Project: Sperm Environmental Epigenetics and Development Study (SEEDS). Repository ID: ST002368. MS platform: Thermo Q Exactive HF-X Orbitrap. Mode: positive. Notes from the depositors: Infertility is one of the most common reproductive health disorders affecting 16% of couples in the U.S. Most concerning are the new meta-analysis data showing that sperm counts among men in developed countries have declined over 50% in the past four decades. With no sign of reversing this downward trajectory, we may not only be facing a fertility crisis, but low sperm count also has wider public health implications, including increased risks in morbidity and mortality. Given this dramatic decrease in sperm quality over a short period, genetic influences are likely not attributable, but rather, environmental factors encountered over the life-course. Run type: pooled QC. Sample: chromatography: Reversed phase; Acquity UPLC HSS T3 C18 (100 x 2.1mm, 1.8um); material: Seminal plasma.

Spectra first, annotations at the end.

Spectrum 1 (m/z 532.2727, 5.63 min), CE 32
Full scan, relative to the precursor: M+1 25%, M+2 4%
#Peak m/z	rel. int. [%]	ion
70.0653	13.20	C4H8N+
72.0809	12.27	C4H10N+
84.0444	4.17	C4H6NO+
102.0550	5.56	C4H8NO2+
112.0870	9.49	C5H10N3+
113.0714	2.05	C5H9N2O+
115.0866	8.17	C5H11N2O+
116.0706	2.75	C5H10NO2+
138.0916	2.61	C8H12NO+
156.1022	3.64	C8H14NO2+
158.0925	5.92	C6H12N3O2+
175.1193	8.32	C6H15N4O2+
183.1129	20.81	C9H15N2O2+
201.1236	19.98	C9H17N2O3+
211.1080	5.66	C10H15N2O3+
239.1504	4.81	C11H19N4O2+
244.1296	2.14	C10H18N3O4+
245.1140	2.75
274.1871	8.54	C11H24N5O3+
287.1350	18.71	C11H19N4O5+
304.1611	2.33	C11H22N5O5+
350.1822	2.63
385.2185	7.56
386.2032	2.24	C16H28N5O6+ (loss of C5H10N2O3)
403.2300	37.18	C16H31N6O6+ (loss of C5H7NO3)
514.2620	6.70	C21H36N7O8+ (loss of H2O)
515.2487	1.98
532.2729	100.00	C21H38N7O9+ precursor
Spectrum 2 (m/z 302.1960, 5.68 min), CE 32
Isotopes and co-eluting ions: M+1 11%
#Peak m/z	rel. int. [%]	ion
60.0809	6.85	C3H10N+
71.0492	3.17	C4H7O+
85.0284	26.95	C4H5O2+
113.0961	47.92	C7H13O+ (loss of C8H15NO4)
141.0910	63.33	C8H13O2+ (loss of C7H15NO3)
144.1017	3.65	C7H14NO2+ (loss of C8H14O3)
157.0486	1.99
159.1017	1.81
243.1220	13.11	C12H19O5+ (loss of C3H9N)
259.0753	1.55
302.1961	100.00	C15H28NO5+ precursor
Spectrum 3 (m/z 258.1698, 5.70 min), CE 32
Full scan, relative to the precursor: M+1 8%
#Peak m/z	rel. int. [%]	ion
60.0812	8.95	C3H10N+ (loss of C10H14O4)
85.0284	100.00	C4H5O2+ (loss of C9H19NO2)
97.0642	3.38
104.1065	2.77
144.1025	4.28	C7H14NO2+ (loss of C6H10O2)
199.0963	19.21	C10H15O4+ (loss of C3H9N)
258.1698	78.03	C13H24NO4+ precursor
Spectrum 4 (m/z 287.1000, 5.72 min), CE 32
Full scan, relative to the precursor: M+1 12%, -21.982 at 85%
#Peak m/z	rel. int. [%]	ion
123.0518	9.91
151.0478	5.52	C5H8N2NaO2+ (loss of C8H8O2)
152.0298	5.86
169.0573	4.22
270.0737	14.32	C13H13NNaO4+ (loss of NH3)
287.0982	100.00	C13H16N2NaO4+ precursor
Spectrum 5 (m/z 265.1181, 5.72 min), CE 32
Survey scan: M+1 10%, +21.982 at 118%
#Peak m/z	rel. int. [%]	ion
70.0648	2.87
72.0808	16.97
83.0602	2.65	C4H7N2+ (loss of C9H10O4)
84.0443	15.26	C4H6NO+ (loss of C9H11NO3)
91.0547	12.93	C7H7+ (loss of C6H10N2O4)
101.0708	3.34	C4H9N2O+ (loss of C9H8O3)
116.0705	11.11
117.0753	9.86
118.0754	8.73
120.0812	15.45
121.0845	10.13
122.0875	3.33
129.0662	12.35	C5H9N2O2+ (loss of C8H8O2)
130.0500	100.00	C5H8NO3+ (loss of C8H9NO)
130.0725	3.95
136.0753	14.66	C8H10NO+ (loss of C5H7NO3)
147.0762	11.30	C5H11N2O3+ (loss of C8H6O)
158.0261	3.42
159.0115	4.84
166.0861	2.40
177.0214	6.35
194.8541	2.28
219.1119	2.36
248.0934	2.81
Spectrum 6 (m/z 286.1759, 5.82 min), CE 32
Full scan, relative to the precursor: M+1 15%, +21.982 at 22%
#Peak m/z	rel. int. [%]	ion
70.0653	13.06	C4H8N+
86.0964	15.55	C5H12N+
116.0707	100.00	C5H10NO2+ (loss of C8H14N2O2)
138.0527	5.80
139.0561	4.35
143.1181	38.11	C7H15N2O+ (loss of C6H9NO3)
171.1122	8.14	C8H15N2O2+ (loss of C5H9NO2)
188.0692	16.71
189.0359	2.28
189.0718	28.47
Spectrum 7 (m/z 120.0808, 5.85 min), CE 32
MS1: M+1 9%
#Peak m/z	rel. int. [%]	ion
74.0600	2.07
78.9975	1.07
79.0543	0.53
84.9599	2.87
88.9524	2.15
91.0542	1.55	C7H7+ (loss of CH3N)
93.0125	0.99
93.0702	6.68	C7H9+ (loss of HCN)
97.0075	0.80
103.0543	22.52	C8H7+ (loss of NH3)
104.9480	2.25
106.9640	1.73
111.0238	1.90
120.0809	100.00	C8H10N+ precursor
Spectrum 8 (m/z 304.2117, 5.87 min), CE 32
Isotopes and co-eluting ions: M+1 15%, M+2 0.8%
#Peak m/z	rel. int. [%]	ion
60.0810	8.25	C3H10N+
85.0284	87.99	C4H5O2+
97.1012	3.68	C7H13+
125.0963	13.06	C8H13O+ (loss of C7H17NO4)
143.1068	3.84	C8H15O2+ (loss of C7H15NO3)
144.1019	4.02	C7H14NO2+ (loss of C8H16O3)
227.1279	28.81	C12H19O4+ (loss of C3H11NO)
304.2119	100.00	C15H30NO5+ precursor
Spectrum 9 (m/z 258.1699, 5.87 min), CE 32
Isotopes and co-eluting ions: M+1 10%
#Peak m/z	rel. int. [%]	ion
60.0810	9.53	C3H10N+ (loss of C10H14O4)
69.0700	2.34
85.0284	100.00	C4H5O2+ (loss of C9H19NO2)
97.0648	2.36
144.1022	3.89
199.0964	20.40	C10H15O4+ (loss of C3H9N)
258.1699	76.71	C13H24NO4+ precursor
Spectrum 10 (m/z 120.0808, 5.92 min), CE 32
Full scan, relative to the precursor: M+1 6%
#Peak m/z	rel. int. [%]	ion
56.0499	0.58
58.9425	0.53
74.0601	0.75
78.9967	0.58
84.9593	1.94
88.9532	1.36
91.0543	0.98	C7H7+ (loss of CH3N)
93.0128	0.56
93.0699	6.53	C7H9+ (loss of HCN)
103.0544	19.75	C8H7+ (loss of NH3)
104.0563	0.58
104.9484	1.34
106.9638	0.74
111.0239	0.56
120.0808	100.00	C8H10N+ precursor
Spectrum 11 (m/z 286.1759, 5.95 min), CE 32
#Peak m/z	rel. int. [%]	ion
70.0654	10.89	C4H8N+
86.0965	18.42	C5H12N+
116.0707	100.00	C5H10NO2+ (loss of C8H14N2O2)
138.0523	12.42
139.0560	6.66
143.1179	40.40	C7H15N2O+ (loss of C6H9NO3)
171.1135	8.52	C8H15N2O2+ (loss of C5H9NO2)
188.0684	37.04
189.0715	63.20
189.1114	2.09
Spectrum 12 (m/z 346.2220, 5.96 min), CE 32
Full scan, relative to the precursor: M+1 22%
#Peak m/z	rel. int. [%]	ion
60.0809	6.46	C3H10N+
67.0545	5.77	C5H7+
84.0446	4.33	C4H6NO+
84.0808	26.98	C5H10N+
85.0286	23.55	C4H5O2+
86.0961	17.48	C5H12N+
110.0721	8.80
125.0967	18.18	C8H13O+
144.1026	4.55	C7H14NO2+
145.0501	9.21	C6H9O4+
149.0963	7.20	C10H13O+ (loss of C7H19NO5)
156.0767	4.51
167.1072	5.69	C10H15O2+ (loss of C7H17NO4)
199.1809	8.85
213.0973	4.77
269.1365	7.98
306.1076	5.64
319.0944	5.05
337.1975	6.70
346.2233	100.00	C17H32NO6+ precursor
Spectrum 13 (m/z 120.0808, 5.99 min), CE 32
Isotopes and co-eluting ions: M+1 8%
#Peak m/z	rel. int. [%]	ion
55.9348	0.62
58.9421	0.54
74.0595	0.95
84.9594	2.24
88.9529	1.22
91.0541	1.62	C7H7+ (loss of CH3N)
92.0485	0.99
93.0700	6.34	C7H9+ (loss of HCN)
103.0542	20.56	C8H7+ (loss of NH3)
104.0567	0.57
104.9476	1.30
111.0229	0.75
118.0650	0.74
120.0808	100.00	C8H10N+ precursor
Spectrum 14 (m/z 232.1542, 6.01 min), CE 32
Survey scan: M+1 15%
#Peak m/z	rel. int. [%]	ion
55.9344	6.42
84.9599	6.15
85.0283	75.93	C4H5O2+ (loss of C7H17NO2)
100.1117	6.62	C6H14N+ (loss of C5H8O4)
118.9435	7.69
143.0704	30.03	C7H11O3+ (loss of C4H11NO)
154.1231	21.39	C9H16NO+ (loss of C2H6O3)
172.1334	67.19	C9H18NO2+ (loss of C2H4O2)
173.0812	19.42	C8H13O4+ (loss of C3H9N)
174.1296	9.01
183.9116	68.70
199.9421	17.02
201.9226	22.78
203.9390	7.89
213.9597	10.46
214.9930	5.41
217.9537	22.99
219.9322	6.03
232.1556	100.00	C11H22NO4+ precursor
Spectrum 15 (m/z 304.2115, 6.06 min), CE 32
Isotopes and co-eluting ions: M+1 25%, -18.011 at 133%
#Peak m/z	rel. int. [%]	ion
55.0546	1.69
60.0810	8.79	C3H10N+
85.0284	79.98	C4H5O2+
97.1013	7.19	C7H13+
103.0385	2.77
125.0963	22.14	C8H13O+ (loss of C7H17NO4)
130.0661	6.97	C9H8N+ (loss of C6H22O5)
143.1068	15.44	C8H15O2+ (loss of C7H15NO3)
144.1025	3.81	C7H14NO2+ (loss of C8H16O3)
227.1279	16.75	C12H19O4+ (loss of C3H11NO)
304.2118	100.00	C15H30NO5+ precursor
Spectrum 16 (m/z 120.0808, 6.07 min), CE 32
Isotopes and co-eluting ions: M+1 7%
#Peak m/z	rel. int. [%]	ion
65.0385	1.42	C5H5+ (loss of C3H5N)
74.0599	0.60
84.9598	1.48
88.9525	0.79
91.0542	1.56	C7H7+ (loss of CH3N)
93.0126	0.62
93.0697	5.59	C7H9+ (loss of HCN)
103.0544	21.72	C8H7+ (loss of NH3)
104.0578	0.63
104.9480	1.17
111.0238	0.58
120.0809	100.00	C8H10N+ precursor
Spectrum 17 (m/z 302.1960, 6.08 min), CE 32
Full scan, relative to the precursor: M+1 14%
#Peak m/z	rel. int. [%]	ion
60.0810	6.45	C3H10N+
81.0699	31.64	C6H9+
85.0284	7.75	C4H5O2+
99.0804	68.21	C6H11O+
141.0910	4.06	C8H13O2+ (loss of C7H15NO3)
144.1019	2.76	C7H14NO2+ (loss of C8H14O3)
145.0494	3.95	C6H9O4+ (loss of C9H19NO)
159.1017	5.23	C8H15O3+ (loss of C7H13NO2)
243.1226	12.31	C12H19O5+ (loss of C3H9N)
302.1959	100.00	C15H28NO5+ precursor
Spectrum 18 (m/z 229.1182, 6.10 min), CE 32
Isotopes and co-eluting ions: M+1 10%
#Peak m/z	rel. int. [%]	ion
70.0649	4.13	C4H8N+ (loss of C6H9NO4)
86.0964	85.84	C5H12N+ (loss of C5H5NO4)
88.0392	11.49	C3H6NO2+ (loss of C7H11NO2)
98.0236	2.58
100.0388	3.08
113.1072	2.20
116.0707	37.60	C5H10NO2+ (loss of C5H7NO2)
138.0914	6.44	C8H12NO+ (loss of C2H5NO3)
141.1022	19.10	C7H13N2O+ (loss of C3H4O3)
156.1022	17.87	C8H14NO2+ (loss of C2H3NO2)
183.1128	11.43	C9H15N2O2+ (loss of CH2O2)
184.0969	6.02	C9H14NO3+ (loss of CH3NO)
201.1233	100.00	C9H17N2O3+ (loss of CO)
Spectrum 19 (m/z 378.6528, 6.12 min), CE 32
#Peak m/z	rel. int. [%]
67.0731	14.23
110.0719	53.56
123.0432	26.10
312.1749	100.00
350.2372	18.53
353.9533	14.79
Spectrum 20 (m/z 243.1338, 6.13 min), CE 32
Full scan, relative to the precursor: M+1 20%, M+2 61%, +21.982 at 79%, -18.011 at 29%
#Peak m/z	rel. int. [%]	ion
55.0548	3.57
81.0699	75.29	C6H9+ (loss of C5H10N2O4)
84.0451	5.45	C4H6NO+ (loss of C7H13NO3)
85.0284	24.80	C4H5O2+ (loss of C7H14N2O2)
86.0965	13.67	C5H12N+ (loss of C6H7NO4)
99.0805	100.00	C6H11O+ (loss of C5H8N2O3)
104.1065	4.28	C5H14NO+ (loss of C6H5NO3)
141.0660	2.08
145.0504	2.40
184.9147	2.58
197.1291	12.16	C10H17N2O2+ (loss of CH2O2)
225.1226	10.19	C11H17N2O3+ (loss of H2O)
228.9991	4.97
Spectrum 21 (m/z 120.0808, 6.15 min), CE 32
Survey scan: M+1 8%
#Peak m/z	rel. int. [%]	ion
56.0494	0.56
74.0600	0.89
78.9967	0.70
84.9597	1.55
88.9532	1.19
91.0543	1.14	C7H7+ (loss of CH3N)
93.0700	6.57	C7H9+ (loss of HCN)
103.0544	21.62	C8H7+ (loss of NH3)
104.0579	0.63
104.9476	1.43
111.0237	0.79
120.0809	100.00	C8H10N+ precursor
Spectrum 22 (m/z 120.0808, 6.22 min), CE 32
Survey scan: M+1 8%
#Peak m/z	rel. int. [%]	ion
58.9427	0.59
74.0598	0.96
84.9596	2.16
88.9525	1.42
91.0543	1.62	C7H7+ (loss of CH3N)
93.0126	0.91
93.0702	5.80	C7H9+ (loss of HCN)
103.0543	19.02	C8H7+ (loss of NH3)
104.0576	0.76
104.9477	1.73
111.0232	0.85
118.0652	0.92
120.0809	100.00	C8H10N+ precursor

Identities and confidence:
1 (532.2727): Ion C21H38N7O9+, likely [M+H]+ of C21H37N7O9; structure open.
Ranked candidates for C21H37N7O9 [M+H]+: 11% CC(C)C(NC(=O)C(N)CCC(=O)O)C(=O)NC(CCCNC(=N)N)C(=O)NC(CCC(=O)O)C(=O)O (in silico); 89% none of these
2 (302.1960): acylcarnitine; CAR 8:1;O; C15H27NO5; [M+H]+. The places of the oxygens and of any double bond are not determined.
3 (258.1698): Fragments are those of a acylcarnitine. Mass fits CAR 6:1, C13H23NO4, as [M+H]+. The chain is known only by its carbons and double bonds.
4 (287.1000): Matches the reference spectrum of Phenylacetylglutamine. Formula C13H16N2O4, ion [M+Na]+, structure N=C(O)CCC(N=C(O)Cc1ccccc1)C(=O)O.
5 (265.1181): Tentative: Phenylacetylglutamine (C13H16N2O4, [M+H]+), N=C(O)CCC(N=C(O)Cc1ccccc1)C(=O)O, or a close isomer.
6 (286.1759): Ion C13H24N3O4+, likely [M+H]+ of C13H23N3O4; structure open.
Ranked candidates for C13H23N3O4 [M+H]+: 7% Gly-Ile-Pro, CCC(C)C(NC(=O)CN)C(=O)N1CCCC1C(=O)O; 6% Gly-Leu-Pro, CC(C)CC(NC(=O)CN)C(=O)N1CCCC1C(=O)O; 5% CC(C)CC(N)C(=O)NCC(=O)N1CCCC1C(=O)O; 82% none of these
7 (120.0808): Composition C8H10N+; not identified further.
8 (304.2117): acylcarnitine; CAR 8:0;O; C15H29NO5; [M+H]+. Only the carbons, unsaturation and extra oxygens of the chain are known.
9 (258.1699): Fragments are those of a acylcarnitine. Mass fits CAR 6:1, C13H23NO4, as [M+H]+.
10 (120.0808): Composition C8H10N+; not identified further.
11 (286.1759): Ion C13H24N3O4+, likely [M+H]+ of C13H23N3O4; structure open.
Ranked candidates for C13H23N3O4 [M+H]+: 7% Gly-Ile-Pro, CCC(C)C(NC(=O)CN)C(=O)N1CCCC1C(=O)O; 6% Gly-Leu-Pro, CC(C)CC(NC(=O)CN)C(=O)N1CCCC1C(=O)O; 5% CC(C)CC(N)C(=O)NCC(=O)N1CCCC1C(=O)O; 82% none of these
12 (346.2220): [M+H]+ of CAR 10:1;O2, C17H31NO6 (rule-based lipid annotation). The places of the oxygens and of any double bond are not determined.
13 (120.0808): Composition C8H10N+; not identified further.
14 (232.1542): Composition C11H22NO4+; not identified further.
15 (304.2115): [M+H]+ of CAR 8:0;O, C15H29NO5 (rule-based lipid annotation).
16 (120.0808): Composition C8H10N+; not identified further.
17 (302.1960): Composition C15H28NO5+; not identified further.
18 (229.1182): Composition C10H17N2O4+; not identified further.
Ranked candidates: 12% CC(C)CC1NC(=O)C(CC(=O)O)NC1=O as [M+H]+; 5% Asp-Ile, CCC(C)C(NC(=O)C(N)CC(=O)O)C(=O)O as [M+H-H2O]+; 4% aspartylleucine, CC(C)CC(NC(=O)C(N)CC(=O)O)C(=O)O as [M+H-H2O]+; 79% none of these
19 (378.6528): No confident match or formula.
20 (243.1338): Ion C11H19N2O4+, likely [M+H]+ of C11H18N2O4; structure open.
21 (120.0808): Composition C8H10N+; not identified further.
22 (120.0808): Composition C8H10N+; not identified further. Likely class: Organonitrogen compounds.
